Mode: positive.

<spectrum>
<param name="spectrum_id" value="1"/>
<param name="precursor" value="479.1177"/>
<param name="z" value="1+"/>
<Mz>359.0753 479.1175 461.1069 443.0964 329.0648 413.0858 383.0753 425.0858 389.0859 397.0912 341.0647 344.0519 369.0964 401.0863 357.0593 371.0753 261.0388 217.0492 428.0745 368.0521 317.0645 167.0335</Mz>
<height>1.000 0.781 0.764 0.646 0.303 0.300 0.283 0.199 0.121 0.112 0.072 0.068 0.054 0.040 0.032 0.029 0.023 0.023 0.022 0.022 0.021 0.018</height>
<assignment>"C18H15O8+" "C22H23O12+ (precursor)" "C22H21O11+" "C22H19O10+" "C17H13O7+" "C21H17O9+" "C20H15O8+" "C22H17O9+" "C19H17O9+" "C21H17O8+" "C18H13O7+" "" "C20H17O7+" "" "" "" "" "" "" "" "" ""</assignment>
</spectrum>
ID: The ion is C22H23O12+. Class: Flavonoids. Eluted at 259 s.

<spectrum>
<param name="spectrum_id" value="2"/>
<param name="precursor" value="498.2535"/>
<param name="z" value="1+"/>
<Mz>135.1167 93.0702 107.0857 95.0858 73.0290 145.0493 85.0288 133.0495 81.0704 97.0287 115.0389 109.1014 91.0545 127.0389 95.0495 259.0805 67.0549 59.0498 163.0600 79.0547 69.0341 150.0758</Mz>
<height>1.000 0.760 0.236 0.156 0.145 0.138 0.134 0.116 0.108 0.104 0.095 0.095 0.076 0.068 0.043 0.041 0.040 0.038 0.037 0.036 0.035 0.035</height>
<assignment>"C10H15+" "C7H9+" "C8H11+" "C7H11+" "C3H5O2+" "C6H9O4+" "C4H5O2+" "C5H9O4+" "C6H9+" "C5H5O2+" "C5H7O3+" "C8H13+" "C7H7+" "C6H7O3+" "C6H7O+" "C11H15O7+" "C5H7+" "" "" "" "" ""</assignment>
</spectrum>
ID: Likely formula C21H36O12 ([M+NH4]+, ion C21H40NO12+). Eluted at 259 s.

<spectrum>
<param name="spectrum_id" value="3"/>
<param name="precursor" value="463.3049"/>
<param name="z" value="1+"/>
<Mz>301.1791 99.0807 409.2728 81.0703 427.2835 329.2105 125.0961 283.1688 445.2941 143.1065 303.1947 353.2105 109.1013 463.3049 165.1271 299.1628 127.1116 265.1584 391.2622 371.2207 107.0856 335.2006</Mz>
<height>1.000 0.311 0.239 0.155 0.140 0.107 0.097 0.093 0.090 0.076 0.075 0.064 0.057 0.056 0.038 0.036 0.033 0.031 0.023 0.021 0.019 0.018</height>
<assignment>"C19H25O3+" "C6H11O+" "C27H37O3+" "C6H9+" "C27H39O4+" "C21H29O3+" "C8H13O+" "" "C27H41O5+" "C8H15O2+" "C19H27O3+" "" "C8H13+" "C27H43O6+ (precursor)" "" "" "" "" "" "" "" ""</assignment>
</spectrum>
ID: The ion is C27H43O6+. Class: Steroids and steroid derivatives. Eluted at 262 s.

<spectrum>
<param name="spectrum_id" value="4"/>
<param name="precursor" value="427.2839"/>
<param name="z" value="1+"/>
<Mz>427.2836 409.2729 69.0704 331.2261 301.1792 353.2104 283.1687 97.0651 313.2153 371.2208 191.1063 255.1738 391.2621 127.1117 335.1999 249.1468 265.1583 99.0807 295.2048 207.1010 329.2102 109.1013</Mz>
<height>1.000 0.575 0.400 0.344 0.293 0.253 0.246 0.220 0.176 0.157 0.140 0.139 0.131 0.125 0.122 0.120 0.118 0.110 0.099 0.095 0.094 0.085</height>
<assignment>"C27H39O4+ (precursor)" "C27H37O3+" "C5H9+" "C21H31O3+" "C19H25O3+" "C23H29O3+" "C19H23O2+" "C6H9O+" "C21H29O2+" "C23H31O4+" "C12H15O2+" "C18H23O+" "C27H35O2+" "C8H15O+" "" "" "C19H21O+" "C6H11O+" "C21H27O+" "C12H15O3+" "C21H29O3+" "C8H13+"</assignment>
</spectrum>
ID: The ion is C27H39O4+. Class: Steroids and steroid derivatives. Eluted at 262 s.

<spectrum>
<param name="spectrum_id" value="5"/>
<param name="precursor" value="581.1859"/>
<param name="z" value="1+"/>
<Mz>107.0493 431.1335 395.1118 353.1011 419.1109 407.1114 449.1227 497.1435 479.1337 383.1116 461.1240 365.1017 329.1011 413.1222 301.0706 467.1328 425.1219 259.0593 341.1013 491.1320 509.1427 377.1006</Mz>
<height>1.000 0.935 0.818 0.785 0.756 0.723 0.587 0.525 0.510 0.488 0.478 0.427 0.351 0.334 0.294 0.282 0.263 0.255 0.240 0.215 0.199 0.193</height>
<assignment>"C7H7O+" "C22H23O9+" "" "C20H17O6+" "" "" "C25H21O8+" "C26H25O10+" "C26H23O9+" "C21H19O7+" "C26H21O8+" "" "C18H17O6+" "C22H21O8+" "" "C25H23O9+" "" "" "C19H17O6+" "C27H23O9+" "C27H25O10+" ""</assignment>
</spectrum>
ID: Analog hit: 1-[2,4,6-Trihydroxy-3,5-bis(beta-D-glucopyranosyl)phenyl]-3-phenyl-1-propanone | O=C(CCc1ccccc1)c1c(O)c(C2OC(CO)C(O)C(O)C2O)c(O)c(C2OC(CO)C(O)C(O)C2O)c1O | [M+H-H2O]+ | delta +15.9949 | +O. That gives C27H33O14+. The link is tentative. Eluted at 262 s.

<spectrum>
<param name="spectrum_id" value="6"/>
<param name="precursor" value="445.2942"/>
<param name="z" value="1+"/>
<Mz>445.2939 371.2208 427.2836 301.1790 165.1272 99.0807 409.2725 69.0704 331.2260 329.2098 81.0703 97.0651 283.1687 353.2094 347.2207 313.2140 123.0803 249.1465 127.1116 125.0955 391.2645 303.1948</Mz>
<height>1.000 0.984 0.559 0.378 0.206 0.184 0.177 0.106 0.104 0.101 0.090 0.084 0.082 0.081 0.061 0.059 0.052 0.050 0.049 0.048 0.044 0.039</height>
<assignment>"C27H41O5+ (precursor)" "C23H31O4+" "C27H39O4+" "C19H25O3+" "C11H17O+" "C6H11O+" "C27H37O3+" "C5H9+" "C21H31O3+" "" "C6H9+" "C6H9O+" "C19H23O2+" "" "C21H31O4+" "" "C8H11O+" "" "C8H15O+" "C8H13O+" "" ""</assignment>
</spectrum>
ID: The ion is C27H41O5+. Class: Steroids and steroid derivatives. Eluted at 263 s.

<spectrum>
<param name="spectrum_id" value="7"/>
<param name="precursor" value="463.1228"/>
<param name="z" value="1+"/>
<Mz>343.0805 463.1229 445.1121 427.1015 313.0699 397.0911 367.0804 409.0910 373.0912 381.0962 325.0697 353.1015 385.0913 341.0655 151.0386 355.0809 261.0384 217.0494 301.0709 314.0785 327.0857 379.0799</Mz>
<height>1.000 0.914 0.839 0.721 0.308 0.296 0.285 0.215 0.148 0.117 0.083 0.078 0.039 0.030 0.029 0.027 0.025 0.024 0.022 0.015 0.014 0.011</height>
<assignment>"C18H15O7+" "C22H23O11+ (precursor)" "C22H21O10+" "C22H19O9+" "C17H13O6+" "C21H17O8+" "C20H15O7+" "C22H17O8+" "C19H17O8+" "C21H17O7+" "C18H13O6+" "C20H17O6+" "" "" "" "" "" "" "" "" "" ""</assignment>
</spectrum>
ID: The ion is C22H23O11+. Class: Flavonoids. Eluted at 273 s.

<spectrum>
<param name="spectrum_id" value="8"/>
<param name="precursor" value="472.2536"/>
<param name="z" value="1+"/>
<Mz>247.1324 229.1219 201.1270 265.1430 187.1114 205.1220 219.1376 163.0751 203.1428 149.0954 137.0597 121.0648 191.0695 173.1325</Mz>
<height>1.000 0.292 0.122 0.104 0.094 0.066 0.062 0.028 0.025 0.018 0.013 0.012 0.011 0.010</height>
<assignment>"C15H19O3+" "C15H17O2+" "C14H17O+" "C15H21O4+" "C13H15O+" "C13H17O2+" "C14H19O2+" "" "" "" "" "" "" ""</assignment>
</spectrum>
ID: Likely formula C23H34O9 ([M+NH4]+, ion C23H38NO9+). Class: Prenol lipids. Eluted at 276 s.

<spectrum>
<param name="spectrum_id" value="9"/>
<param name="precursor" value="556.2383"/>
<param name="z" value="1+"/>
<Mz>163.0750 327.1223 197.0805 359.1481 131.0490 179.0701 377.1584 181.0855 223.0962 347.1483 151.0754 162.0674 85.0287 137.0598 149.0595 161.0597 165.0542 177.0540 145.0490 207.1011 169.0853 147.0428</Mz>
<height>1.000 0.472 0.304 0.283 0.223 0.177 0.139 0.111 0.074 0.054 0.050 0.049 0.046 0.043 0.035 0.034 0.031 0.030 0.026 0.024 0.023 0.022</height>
<assignment>"C10H11O2+" "" "C10H13O4+" "C20H23O6+" "C9H7O+" "C10H11O3+" "C20H25O7+" "C10H13O3+" "C12H15O4+" "C19H23O6+" "C9H11O2+" "" "C4H5O2+" "C8H9O2+" "" "" "" "" "" "" "" ""</assignment>
</spectrum>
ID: Likely formula C26H34O12 ([M+NH4]+, ion C26H38NO12+). Class: Lignan glycosides. Eluted at 280 s.

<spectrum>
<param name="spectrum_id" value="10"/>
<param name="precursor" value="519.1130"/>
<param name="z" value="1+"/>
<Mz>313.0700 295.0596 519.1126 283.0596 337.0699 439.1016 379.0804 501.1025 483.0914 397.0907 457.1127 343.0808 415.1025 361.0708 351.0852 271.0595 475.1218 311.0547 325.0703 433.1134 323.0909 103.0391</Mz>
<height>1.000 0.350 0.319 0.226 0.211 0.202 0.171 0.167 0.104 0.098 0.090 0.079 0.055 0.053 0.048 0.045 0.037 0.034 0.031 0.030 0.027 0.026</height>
<assignment>"C17H13O6+" "C17H11O5+" "C24H23O13+ (precursor)" "C16H11O5+" "C19H13O6+" "C23H19O9+" "C21H15O7+" "C24H21O12+" "C24H19O11+" "C21H17O8+" "C23H21O10+" "C18H15O7+" "C21H19O9+" "C21H13O6+" "C20H15O6+" "C15H11O5+" "" "" "" "" "" ""</assignment>
</spectrum>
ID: The ion is C24H23O13+. Eluted at 280 s.

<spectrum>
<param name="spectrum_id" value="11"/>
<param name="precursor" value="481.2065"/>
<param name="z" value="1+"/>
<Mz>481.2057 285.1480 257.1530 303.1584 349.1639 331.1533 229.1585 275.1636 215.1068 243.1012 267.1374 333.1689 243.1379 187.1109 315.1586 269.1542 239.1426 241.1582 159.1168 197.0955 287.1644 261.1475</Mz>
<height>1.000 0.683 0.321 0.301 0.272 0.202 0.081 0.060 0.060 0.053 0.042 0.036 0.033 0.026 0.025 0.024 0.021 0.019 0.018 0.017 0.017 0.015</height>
<assignment>"C24H33O10+ (precursor)" "C18H21O3+" "C17H21O2+" "C18H23O4+" "C19H25O6+" "C19H23O5+" "C16H21O+" "C17H23O3+" "C14H15O2+" "C15H15O3+" "C18H19O2+" "C19H25O5+" "C16H19O2+" "" "" "" "" "" "" "" "" ""</assignment>
</spectrum>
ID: Likely formula C24H32O10 ([M+H]+, ion C24H33O10+). Eluted at 281 s.
Structure candidates for C24H32O10 [M+H]+, most likely first: CC(C)c1oc(=O)cc2c1C(OC1OCC(O)C(O)C1O)C1OC(=O)C3(C)CCC(O)C2(C)C13 (in silico): 0.11 | none of these: 0.89

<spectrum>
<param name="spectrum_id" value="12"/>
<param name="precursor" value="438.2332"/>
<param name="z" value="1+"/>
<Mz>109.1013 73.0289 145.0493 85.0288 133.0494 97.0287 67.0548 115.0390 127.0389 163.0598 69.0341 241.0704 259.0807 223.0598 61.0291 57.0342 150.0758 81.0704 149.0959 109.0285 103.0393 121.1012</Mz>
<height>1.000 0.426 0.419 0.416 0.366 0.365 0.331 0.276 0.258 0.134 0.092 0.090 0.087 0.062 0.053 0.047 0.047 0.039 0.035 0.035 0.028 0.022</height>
<assignment>"C8H13+" "C3H5O2+" "C6H9O4+" "C4H5O2+" "C5H9O4+" "C5H5O2+" "C5H7+" "C5H7O3+" "C6H7O3+" "C6H11O5+" "C4H5O+" "" "" "C11H11O5+" "C2H5O2+" "C3H5O+" "C5H12NO4+" "" "" "" "" ""</assignment>
</spectrum>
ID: Likely formula C19H32O10 ([M+NH4]+, ion C19H36NO10+). Class: Fatty Acyls. Eluted at 282 s.
Structure candidates for C19H32O10 [M+NH4]+, most likely first: C=CC(CCC=CC)OC1OC(COC2OCC(O)C(O)C2O)C(O)C(O)C1O (in silico): 0.13 | none of these: 0.87

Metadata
Species: Podocarpus macrophyllus
Mass spectrometer: Orbitrap Fusion
Material: flower
Setting: botanical garden, adult live plants
Title: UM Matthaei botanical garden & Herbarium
